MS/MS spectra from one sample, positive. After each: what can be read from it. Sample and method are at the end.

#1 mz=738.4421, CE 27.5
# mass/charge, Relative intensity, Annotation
67.0550, 17, C5H7+
81.0707, 24, C6H9+
95.0861, 44, C7H11+
107.0860, 27, C8H11+
109.1017, 64, C8H13+
119.0855, 29, C9H11+
121.1015, 22, C9H13+
145.1011, 19, C11H13+
159.1169, 19, C12H15+
171.1165, 19, C13H15+
173.1323, 15, C13H17+
187.1488, 20, C14H19+
401.3196, 18, C30H41+
419.3309, 63, C30H43O+
437.3414, 100, C30H45O2+
455.3522, 26, C30H47O3+
685.3931, 16, 
703.4001, 15, 
-> Ion C39H64NO12+, likely [M+NH4]+ of C39H60O12; structure open. Class: Steroids and steroid derivatives.

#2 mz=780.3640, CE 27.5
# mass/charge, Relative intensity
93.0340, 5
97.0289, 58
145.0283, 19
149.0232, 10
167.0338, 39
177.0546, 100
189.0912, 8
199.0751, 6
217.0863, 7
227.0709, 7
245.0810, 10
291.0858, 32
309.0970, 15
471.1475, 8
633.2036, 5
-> No annotation.

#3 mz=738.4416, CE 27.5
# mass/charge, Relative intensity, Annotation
67.0551, 18, C5H7+
81.0706, 30, C6H9+
93.0705, 19, C7H9+
95.0861, 31, C7H11+
107.0859, 30, C8H11+
109.1016, 63, C8H13+
119.0857, 33, C9H11+
121.1015, 28, C9H13+
133.1013, 25, C10H13+
145.1012, 16, C11H13+
147.1169, 18, C11H15+
159.1169, 19, C12H15+
175.1482, 35, C13H19+
187.1481, 16, C14H19+
227.1795, 18, C17H23+
419.3308, 42, C30H43O+
437.3415, 100, C30H45O2+
455.3518, 79, C30H47O3+
-> Ion C39H64NO12+, likely [M+NH4]+ of C39H60O12; structure open.

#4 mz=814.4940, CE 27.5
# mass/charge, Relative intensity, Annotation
85.0291, 55, C4H5O2+
95.0860, 73, C7H11+
107.0860, 52, C8H11+
109.1016, 100, C8H13+
119.0858, 54, C9H11+
121.1016, 46, C9H13+
145.1015, 45, C11H13+
147.1169, 42, C11H15+
159.1167, 42, C12H15+
173.1326, 38, C13H17+
417.3159, 41, C30H41O+
435.3260, 56, C30H43O2+
437.3419, 90, C30H45O2+
455.3521, 58, C30H47O3+
477.3365, 39, 
495.3476, 67, 
599.3920, 57, 
617.4047, 72, C36H57O8+
-> Ion C42H72NO14+, likely [M+NH4]+ of C42H68O14; structure open. Class: Steroids and steroid derivatives.

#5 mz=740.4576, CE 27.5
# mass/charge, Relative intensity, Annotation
69.0708, 22, C5H9+
81.0706, 24, C6H9+
85.0291, 18, C4H5O2+
93.0706, 16, C7H9+
95.0861, 31, C7H11+
107.0860, 22, C8H11+
109.1017, 36, C8H13+
119.0860, 23, C9H11+
121.1014, 29, C9H13+
133.1010, 19, C10H13+
135.1167, 16, C10H15+
145.1013, 16, C11H13+
147.1170, 16, C11H15+
159.1171, 21, C12H15+
403.3365, 23, C30H43+
421.3466, 71, C30H45O+
439.3577, 100, C30H47O2+
687.4106, 40, C39H59O10+ (2 H2O + NH3 lost)
-> Ion C39H66NO12+, likely [M+NH4]+ of C39H62O12; structure open.

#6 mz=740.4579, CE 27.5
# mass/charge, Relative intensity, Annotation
67.0551, 23, C5H7+
69.0707, 21, C5H9+
81.0707, 33, C6H9+
93.0704, 20, C7H9+
95.0861, 42, C7H11+
107.0861, 39, C8H11+
109.1016, 100, C8H13+
119.0857, 28, C9H11+
121.1015, 40, C9H13+
133.1014, 21, C10H13+
135.1172, 20, C10H15+
145.1015, 20, C11H13+
159.1171, 25, C12H15+
187.1490, 20, C14H19+
403.3365, 27, C30H43+
421.3460, 73, C30H45O+
439.3566, 92, C30H47O2+
687.4117, 21, C39H59O10+ (2 H2O + NH3 lost)
-> Ion C39H66NO12+, likely [M+NH4]+ of C39H62O12; structure open. Class: Steroids and steroid derivatives.

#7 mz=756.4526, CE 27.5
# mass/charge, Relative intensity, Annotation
81.0705, 30, C6H9+
95.0861, 44, C7H11+
107.0859, 37, C8H11+
109.1016, 62, C8H13+
119.0857, 41, C9H11+
121.1013, 30, C9H13+
133.1012, 30, C10H13+
145.1013, 32, C11H13+
147.1167, 33, C11H15+
159.1165, 36, C12H15+
161.1327, 23, C12H17+
173.1326, 38, C13H17+
187.1480, 35, C14H19+
199.1483, 22, C15H19+
419.3303, 77, 
437.3418, 100, C30H45O2+
455.3540, 42, C30H47O3+
685.3952, 39, C39H57O10+ (H9NO3 lost)
-> Ion C39H66NO13+, likely [M+NH4]+ of C39H62O13; structure open.

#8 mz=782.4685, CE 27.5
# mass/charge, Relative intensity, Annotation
81.0706, 34, C6H9+
95.0860, 60, C7H11+
107.0860, 57, C8H11+
109.1016, 100, C8H13+
119.0856, 51, C9H11+
121.1012, 48, C9H13+
127.0389, 29, C6H7O3+
133.1014, 35, C10H13+
145.1010, 37, C11H13+
147.1169, 30, C11H15+
159.1169, 40, C12H15+
173.1323, 39, C13H17+
187.1483, 41, C14H19+
403.3363, 67, C30H43+
421.3475, 78, C30H45O+
463.3575, 52, C32H47O2+
481.3677, 80, C32H49O3+
669.3979, 41, 
-> Ion C41H68NO13+, likely [M+NH4]+ of C41H64O13; structure open.

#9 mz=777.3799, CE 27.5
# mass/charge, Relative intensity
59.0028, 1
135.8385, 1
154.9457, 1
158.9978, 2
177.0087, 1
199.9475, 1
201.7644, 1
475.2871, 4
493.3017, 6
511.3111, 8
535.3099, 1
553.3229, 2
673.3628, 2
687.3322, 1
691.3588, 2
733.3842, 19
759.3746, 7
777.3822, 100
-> Unassigned.

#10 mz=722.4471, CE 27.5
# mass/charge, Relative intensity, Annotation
81.0707, 35, C6H9+
85.0291, 21, C4H5O2+
95.0861, 51, C7H11+
105.0704, 22, C8H9+
107.0859, 30, C8H11+
109.1015, 82, C8H13+
119.0857, 26, C9H11+
121.1013, 28, C9H13+
145.1012, 35, C11H13+
159.1167, 25, C12H15+
161.1323, 25, C12H17+
171.1171, 22, C13H15+
173.1324, 24, C13H17+
403.3358, 55, C30H43+
421.3466, 100, C30H45O+
439.3562, 25, 
669.4016, 39, C39H57O9+ (2 H2O + NH3 lost)
687.4097, 22, C39H59O10+ (H2O + NH3 lost)
-> Ion C39H64NO11+, likely [M+NH4]+ of C39H60O11; structure open.

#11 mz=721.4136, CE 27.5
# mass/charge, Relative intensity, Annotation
81.0708, 30, C6H9+
85.0291, 28, C4H5O2+
95.0860, 57, C7H11+
105.0703, 26, C8H9+
107.0860, 46, C8H11+
109.1016, 95, C8H13+
119.0859, 44, C9H11+
121.1014, 30, C9H13+
133.1013, 35, C10H13+
145.1013, 33, C11H13+
147.1170, 36, C11H15+
159.1166, 28, C12H15+
363.2248, 56, 
419.3308, 100, C30H43O+
437.3422, 90, C30H45O2+
455.3516, 52, C30H47O3+
534.3499, 37, 
550.3461, 37, 
-> Ion C39H61O12+, likely [M+H]+ of C39H60O12; structure open.

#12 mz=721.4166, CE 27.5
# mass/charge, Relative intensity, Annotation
67.0551, 24, C5H7+
81.0342, 20, C5H5O+
81.0707, 33, C6H9+
85.0291, 52, C4H5O2+
95.0862, 28, C7H11+
97.0291, 25, C5H5O2+
107.0863, 24, C8H11+
109.0287, 50, C6H5O2+
109.1016, 100, C8H13+
119.0857, 22, C9H11+
121.1012, 22, C9H13+
127.0391, 58, C6H7O3+
159.0292, 20, C6H7O5+
175.1481, 21, C13H19+
393.1018, 21, 
419.3296, 50, 
437.3421, 56, C30H45O2+
455.3506, 20, 
-> Ion C39H61O12+, likely [M+H]+ of C39H60O12; structure open. Class: Steroids and steroid derivatives.

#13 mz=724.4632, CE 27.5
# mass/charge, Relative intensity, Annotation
81.0706, 41, C6H9+
93.0706, 27, C7H9+
95.0861, 63, C7H11+
105.0704, 30, C8H9+
107.0859, 44, C8H11+
109.1016, 92, C8H13+
119.0857, 41, C9H11+
121.1014, 43, C9H13+
133.1014, 33, C10H13+
135.1169, 28, C10H15+
145.1011, 30, C11H13+
147.1167, 32, C11H15+
159.1167, 33, C12H15+
161.1321, 32, C12H17+
201.1629, 35, 
203.1792, 31, C15H23+
405.3512, 85, C30H45+
423.3614, 100, C30H47O+
-> Ion C39H66NO11+, likely [M+NH4]+ of C39H62O11; structure open.

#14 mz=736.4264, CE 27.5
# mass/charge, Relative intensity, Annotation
67.0551, 19, C5H7+
81.0706, 30, C6H9+
93.0704, 14, C7H9+
95.0861, 26, C7H11+
107.0859, 27, C8H11+
109.1016, 67, C8H13+
119.0858, 28, C9H11+
121.1016, 20, C9H13+
133.1014, 20, C10H13+
147.1169, 19, C11H15+
159.1167, 18, C12H15+
161.1320, 13, C12H17+
173.1325, 15, C13H17+
175.1481, 35, C13H19+
309.2214, 13, C22H29O+
417.3150, 25, C30H41O+
435.3260, 95, C30H43O2+
453.3362, 100, C30H45O3+
-> Ion C39H62NO12+, likely [M+NH4]+ of C39H58O12; structure open.

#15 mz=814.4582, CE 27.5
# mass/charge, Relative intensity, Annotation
81.0344, 39, C5H5O+
81.0707, 49, C6H9+
85.0291, 72, C4H5O2+
95.0862, 77, C7H11+
109.1015, 46, C8H13+
119.0858, 65, C9H11+
127.0389, 54, C6H7O3+
145.1013, 65, C11H13+
171.1169, 46, C13H15+
173.1327, 40, C13H17+
399.3047, 47, C30H39+
417.3159, 73, C30H41O+
435.3269, 58, C30H43O2+
477.3354, 51, 
495.3467, 52, C32H47O4+
665.3665, 54, 
683.3793, 85, C39H55O10+
743.4005, 100, C41H59O12+ (H9NO3 lost)
-> Ion C41H68NO15+, likely [M+NH4]+ of C41H64O15; structure open.

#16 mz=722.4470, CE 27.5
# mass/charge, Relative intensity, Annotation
81.0706, 24, C6H9+
85.0291, 31, C4H5O2+
95.0861, 35, C7H11+
107.0860, 31, C8H11+
109.1016, 63, C8H13+
119.0856, 28, C9H11+
121.1015, 25, C9H13+
127.0392, 24, C6H7O3+
133.1012, 23, C10H13+
145.1013, 29, C11H13+
147.1165, 26, C11H15+
173.1326, 22, C13H17+
267.2105, 23, C20H27+
403.3364, 43, C30H43+
421.3467, 100, C30H45O+
439.3581, 30, C30H47O2+
669.3993, 24, C39H57O9+ (2 H2O + NH3 lost)
687.4089, 42, 
-> Ion C39H64NO11+, likely [M+NH4]+ of C39H60O11; structure open.

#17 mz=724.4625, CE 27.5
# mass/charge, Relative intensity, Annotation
69.0707, 39, C5H9+
81.0706, 50, C6H9+
93.0704, 31, C7H9+
95.0860, 54, C7H11+
105.0704, 37, C8H9+
107.0859, 54, C8H11+
109.1015, 89, C8H13+
119.0857, 40, C9H11+
121.1014, 47, C9H13+
133.1013, 35, C10H13+
145.1013, 39, C11H13+
147.1168, 37, C11H15+
161.1325, 33, C12H17+
201.1638, 32, C15H21+
203.1795, 30, C15H23+
405.3515, 70, C30H45+
423.3617, 100, C30H47O+
441.3721, 41, C30H49O2+
-> Ion C39H66NO11+, likely [M+NH4]+ of C39H62O11; structure open.

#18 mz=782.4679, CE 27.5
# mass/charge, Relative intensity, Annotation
81.0706, 32, C6H9+
95.0861, 55, C7H11+
107.0859, 41, C8H11+
109.1016, 55, C8H13+
119.0857, 30, C9H11+
121.1013, 42, C9H13+
133.1013, 24, C10H13+
135.1170, 25, C10H15+
145.1012, 38, C11H13+
147.1168, 31, C11H15+
159.1169, 34, C12H15+
187.1475, 25, C14H19+
403.3362, 76, C30H43+
421.3470, 52, C30H45O+
463.3563, 38, C32H47O2+
481.3675, 100, C32H49O3+
669.4003, 40, C39H57O9+
729.4224, 66, C41H61O11+ (2 H2O + NH3 lost)
-> Ion C41H68NO13+, likely [M+NH4]+ of C41H64O13; structure open.

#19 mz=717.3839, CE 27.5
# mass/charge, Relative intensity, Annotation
67.0551, 13, C5H7+
81.0706, 23, C6H9+
95.0860, 13, C7H11+
107.0859, 17, C8H11+
109.1016, 55, C8H13+
119.0858, 12, C9H11+
121.1014, 11, C9H13+
133.1013, 11, C10H13+
135.0805, 22, C9H11O+
137.0959, 12, C9H13O+
145.1011, 14, C11H13+
149.0961, 10, C10H13O+
159.1173, 12, C12H15+
161.0959, 12, C11H13O+
175.1483, 15, C13H19+
415.2976, 11, 
433.3101, 58, C30H41O2+
451.3204, 100, C30H43O3+
-> Composition C39H57O12+; not identified further.

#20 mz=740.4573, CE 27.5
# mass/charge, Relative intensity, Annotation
95.0861, 22, C7H11+
107.0859, 20, C8H11+
109.1015, 75, C8H13+
121.1010, 16, C9H13+
123.1171, 21, C9H15+
127.1119, 50, C8H15O+
133.1012, 16, C10H13+
135.1171, 19, C10H15+
145.1013, 18, C11H13+
149.1328, 19, C11H17+
159.1167, 17, C12H15+
161.1328, 17, C12H17+
185.1325, 25, C14H17+
199.1483, 16, C15H19+
201.1639, 17, C15H21+
421.3463, 100, C30H45O+
439.3565, 81, C30H47O2+
457.3672, 19, C30H49O3+
-> Ion C39H66NO12+, likely [M+NH4]+ of C39H62O12; structure open. Class: Steroids and steroid derivatives.

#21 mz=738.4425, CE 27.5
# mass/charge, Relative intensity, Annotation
69.0707, 16, C5H9+
81.0706, 30, C6H9+
85.0291, 26, C4H5O2+
93.0706, 16, C7H9+
95.0862, 36, C7H11+
105.0705, 19, C8H9+
107.0861, 28, C8H11+
109.1016, 54, C8H13+
119.0857, 22, C9H11+
121.1015, 28, C9H13+
145.1013, 23, C11H13+
147.1169, 21, C11H15+
159.1168, 23, C12H15+
161.1322, 19, C12H17+
173.1325, 22, C13H17+
215.1796, 18, C16H23+
419.3308, 37, C30H43O+
437.3413, 100, C30H45O2+
-> Ion C39H64NO12+, likely [M+NH4]+ of C39H60O12; structure open. Class: Steroids and steroid derivatives.

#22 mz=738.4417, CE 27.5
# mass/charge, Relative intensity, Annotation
67.0551, 27, C5H7+
81.0707, 33, C6H9+
85.0291, 28, C4H5O2+
95.0862, 23, C7H11+
107.0859, 28, C8H11+
109.0290, 16, C6H5O2+
109.1016, 100, C8H13+
119.0860, 25, C9H11+
121.1013, 19, C9H13+
127.0391, 26, C6H7O3+
133.1015, 21, C10H13+
159.1171, 19, C12H15+
175.1481, 24, C13H19+
227.1788, 17, 
419.3307, 62, C30H43O+
437.3417, 80, C30H45O2+
685.3925, 29, 
703.4048, 32, C39H59O11+ (H2O + NH3 lost)
-> Ion C39H64NO12+, likely [M+NH4]+ of C39H60O12; structure open.

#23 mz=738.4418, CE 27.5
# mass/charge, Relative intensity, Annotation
67.0550, 15, C5H7+
69.0706, 16, C5H9+
81.0705, 25, C6H9+
95.0862, 31, C7H11+
107.0859, 23, C8H11+
109.1015, 52, C8H13+
119.0860, 16, C9H11+
121.1012, 18, C9H13+
133.1014, 18, C10H13+
147.1171, 25, C11H15+
157.1013, 16, C12H13+
159.1173, 16, C12H15+
161.1325, 19, C12H17+
173.1328, 15, C13H17+
187.1483, 15, C14H19+
419.3306, 31, C30H43O+
437.3418, 100, C30H45O2+
455.3518, 83, C30H47O3+
-> Ion C39H64NO12+, likely [M+NH4]+ of C39H60O12; structure open.

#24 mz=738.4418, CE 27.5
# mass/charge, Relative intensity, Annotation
67.0550, 15, C5H7+
69.0706, 16, C5H9+
81.0705, 25, C6H9+
95.0862, 31, C7H11+
107.0859, 23, C8H11+
109.1015, 52, C8H13+
119.0860, 16, C9H11+
121.1012, 18, C9H13+
133.1014, 18, C10H13+
147.1171, 25, C11H15+
157.1013, 16, C12H13+
159.1173, 16, C12H15+
161.1325, 19, C12H17+
173.1328, 15, C13H17+
187.1483, 15, C14H19+
419.3306, 31, C30H43O+
437.3418, 100, C30H45O2+
455.3518, 83, C30H47O3+
-> Ion C39H64NO12+, likely [M+NH4]+ of C39H60O12; structure open.

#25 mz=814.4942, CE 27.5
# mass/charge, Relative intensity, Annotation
81.0706, 33, C6H9+
85.0291, 22, C4H5O2+
95.0860, 39, C7H11+
107.0858, 28, C8H11+
109.1015, 69, C8H13+
119.0857, 29, C9H11+
121.1014, 24, C9H13+
133.1013, 23, C10H13+
145.1012, 25, C11H13+
147.1164, 22, C11H15+
159.1171, 23, C12H15+
401.3207, 27, C30H41+
419.3314, 76, C30H43O+
437.3413, 100, C30H45O2+
455.3516, 57, C30H47O3+
476.3284, 33, 
599.3955, 41, 
617.4050, 32, C36H57O8+
-> Ion C42H72NO14+, likely [M+NH4]+ of C42H68O14; structure open.

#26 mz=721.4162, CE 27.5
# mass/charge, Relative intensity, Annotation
69.0708, 27, C5H9+
81.0707, 30, C6H9+
85.0290, 39, C4H5O2+
93.0705, 29, C7H9+
95.0862, 55, C7H11+
105.0705, 23, C8H9+
107.0857, 35, C8H11+
109.0287, 27, C6H5O2+
109.1017, 90, C8H13+
119.0856, 33, C9H11+
121.1014, 32, C9H13+
123.1172, 26, C9H15+
127.0390, 28, C6H7O3+
133.1013, 28, C10H13+
187.1484, 53, C14H19+
419.3306, 61, C30H43O+
437.3411, 100, C30H45O2+
455.3521, 67, C30H47O3+
-> Ion C39H61O12+, likely [M+H]+ of C39H60O12; structure open. Class: Steroids and steroid derivatives.

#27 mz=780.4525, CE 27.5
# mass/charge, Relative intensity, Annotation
67.0552, 26, C5H7+
81.0706, 38, C6H9+
95.0861, 62, C7H11+
107.0860, 45, C8H11+
109.1016, 97, C8H13+
119.0857, 51, C9H11+
121.1014, 40, C9H13+
133.1012, 39, C10H13+
145.1013, 40, C11H13+
159.1167, 28, C12H15+
171.1167, 32, C13H15+
173.1325, 32, C13H17+
187.1483, 35, C14H19+
401.3207, 45, C30H41+
419.3309, 100, C30H43O+
437.3406, 28, C30H45O2+
479.3516, 89, C32H47O3+
497.3624, 52, C32H49O4+
-> Ion C41H66NO13+, likely [M+NH4]+ of C41H62O13; structure open.

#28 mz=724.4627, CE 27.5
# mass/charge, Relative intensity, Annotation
67.0551, 24, C5H7+
81.0707, 35, C6H9+
95.0861, 52, C7H11+
105.0703, 26, C8H9+
107.0862, 36, C8H11+
109.1016, 68, C8H13+
119.0859, 34, C9H11+
121.1012, 30, C9H13+
123.1171, 30, C9H15+
133.1013, 23, C10H13+
135.1171, 23, C10H15+
145.1010, 23, C11H13+
147.1169, 27, C11H15+
159.1166, 24, C12H15+
161.1326, 33, C12H17+
187.1484, 28, C14H19+
405.3518, 43, C30H45+
423.3618, 100, C30H47O+
-> Ion C39H66NO11+, likely [M+NH4]+ of C39H62O11; structure open.

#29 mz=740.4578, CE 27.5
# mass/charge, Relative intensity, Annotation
81.0706, 35, C6H9+
93.0705, 24, C7H9+
95.0861, 57, C7H11+
107.0861, 38, C8H11+
109.1016, 77, C8H13+
119.0859, 31, C9H11+
121.1015, 38, C9H13+
123.1171, 24, C9H15+
133.1013, 25, C10H13+
145.1009, 21, C11H13+
147.1170, 31, C11H15+
159.1168, 27, C12H15+
161.1326, 31, C12H17+
173.1326, 24, C13H17+
175.1478, 24, C13H19+
403.3358, 27, C30H43+
421.3463, 100, C30H45O+
439.3578, 55, C30H47O2+
-> Ion C39H66NO12+, likely [M+NH4]+ of C39H62O12; structure open.

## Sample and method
Source given for the study: Astragalus membranaceus
Acquired on: Q Exactive
Data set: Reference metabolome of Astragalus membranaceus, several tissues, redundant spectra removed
